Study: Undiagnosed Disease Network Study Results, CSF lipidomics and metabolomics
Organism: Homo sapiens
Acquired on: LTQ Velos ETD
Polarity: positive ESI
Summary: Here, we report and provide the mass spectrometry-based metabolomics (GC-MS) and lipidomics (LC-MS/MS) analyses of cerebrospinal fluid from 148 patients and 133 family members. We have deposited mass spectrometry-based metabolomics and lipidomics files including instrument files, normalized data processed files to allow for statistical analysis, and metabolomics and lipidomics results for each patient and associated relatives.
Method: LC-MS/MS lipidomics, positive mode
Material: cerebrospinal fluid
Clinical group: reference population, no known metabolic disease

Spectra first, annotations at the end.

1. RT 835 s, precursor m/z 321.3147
# Abundant
321.315 [precursor]
# Less abundant
95.085 [C7H11+] 97.101 [C7H13+] 109.101 [C8H13+] 111.117 [C8H15+] 123.117 [C9H15+ (loss of C13H26O)] 135.117 [C10H15+ (loss of C12H26O)] 303.305 [C22H39+ (loss of H2O)]
# Low abundance
121.101 [C9H13+] 149.132 [C11H17+ (loss of C11H24O)]
2. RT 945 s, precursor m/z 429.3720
# Abundant
165.091 [C10H13O2+] 429.373 [precursor]
# Less abundant
149.096 [C10H13O+] 163.112 [C11H15O+] 177.091 [C11H13O2+] 191.107 [C12H15O2+] 205.122 [C13H17O2+] 219.138 [C14H19O2+] 233.154 [C15H21O2+ (loss of C14H28)] 401.342 [C27H45O2+ (loss of C2H4)]
3. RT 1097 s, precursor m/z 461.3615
# Abundant
149.023 [C8H5O3+]
# Low abundance
167.034

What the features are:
1 (321.3147): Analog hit: Lactobacillic acid | CCCCCCC1CC1CCCCCCCCCC(=O)O | [M+H-H2O]+ | delta +42.0470 | +C3H6. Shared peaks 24, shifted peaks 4. Ion formula C22H41O+.
2 (429.3720): Ion formula C29H49O2+; adduct and structure open. Likely class: Prenol lipids.
Chance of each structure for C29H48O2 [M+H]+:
- Cc1c(C)c2c(c(C)c1O)C=CC(C)(CCCC(C)CCCC(C)CCCC(C)C)O2 27%
- C=C(C)C(CCC(C)CCCC(C)C)CCC1(C)CCc2c(C)c(O)c(C)c(C)c2O1 4%
- not listed 69%
3 (461.3615): Ion formula C29H49O4+; adduct and structure open. Likely class: Benzene and substituted derivatives.
